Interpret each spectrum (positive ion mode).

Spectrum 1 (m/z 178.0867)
mz[160.0755] = 1000 <C10H10NO+ loss of H2O>
mz[91.0546] = 301 <C7H7+ loss of C3H5NO2>
mz[119.0493] = 224 <C8H7O+ loss of C2H5NO>
mz[136.0480] = 171
mz[132.0806] = 168 <C9H10N+ loss of CH2O2>
mz[155.9746] = 162
mz[178.0852] = 157 <C10H12NO2+ precursor>
mz[161.0795] = 115
mz[105.0702] = 109 <C8H9+ loss of C2H3NO2>
mz[81.0703] = 108 <C6H9+ loss of C4H3NO2>
mz[137.0455] = 96
mz[79.0547] = 93 <C6H7+ loss of C4H5NO2>
mz[135.9259] = 93
mz[95.0858] = 89 <C7H11+ loss of C3HNO2>
Assignment: Composition C10H12NO2+; not identified further. RT = 5.7 min

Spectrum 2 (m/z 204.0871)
mz[126.0551] = 1000 <C6H8NO2+ loss of C2H6O3>
mz[84.0449] = 958 <C4H6NO+>
mz[138.0550] = 902 <C7H8NO2+ loss of CH6O3>
mz[113.9638] = 859
mz[60.0451] = 683 <C2H6NO+>
mz[144.0656] = 603 <C6H10NO3+ loss of C2H4O2>
mz[112.1122] = 481
mz[162.9069] = 477
mz[84.0814] = 358 <C5H10N+>
mz[91.0544] = 353 <C7H7+>
mz[86.0969] = 326 <C5H12N+>
mz[72.0812] = 317 <C4H10N+>
mz[67.0548] = 307 <C5H7+>
mz[96.0448] = 296 <C5H6NO+>
Assignment: Composition C8H14NO5+; not identified further. RT = 5.8 min

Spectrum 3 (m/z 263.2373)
mz[81.0704] = 1000 <C6H9+>
mz[67.0548] = 972 <C5H7+>
mz[95.0859] = 938 <C7H11+>
mz[263.2364] = 741 <C18H31O+ precursor>
mz[93.0702] = 542 <C7H9+>
mz[82.0655] = 492
mz[79.0547] = 485 <C6H7+>
mz[69.0705] = 406 <C5H9+>
mz[91.0545] = 378 <C7H7+>
mz[109.1014] = 366 <C8H13+>
mz[245.2263] = 355
mz[105.0702] = 342 <C8H9+>
mz[83.0859] = 309 <C6H11+>
mz[121.1012] = 306 <C9H13+>
Assignment: C18H32O2, seen as [M+H-H2O]+: FA 18:2. Class: fatty acid. RT = 5.8 min

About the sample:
Species: Mus musculus
Instrument: Q Exactive Plus
Preparation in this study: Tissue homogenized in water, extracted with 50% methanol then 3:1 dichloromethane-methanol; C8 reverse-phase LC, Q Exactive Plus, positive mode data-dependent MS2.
This injection: treatment: none (uninfected); intestine segment position: C; time: 10 days of treatment; material: large intestine tissue; health: uninfected
Dataset: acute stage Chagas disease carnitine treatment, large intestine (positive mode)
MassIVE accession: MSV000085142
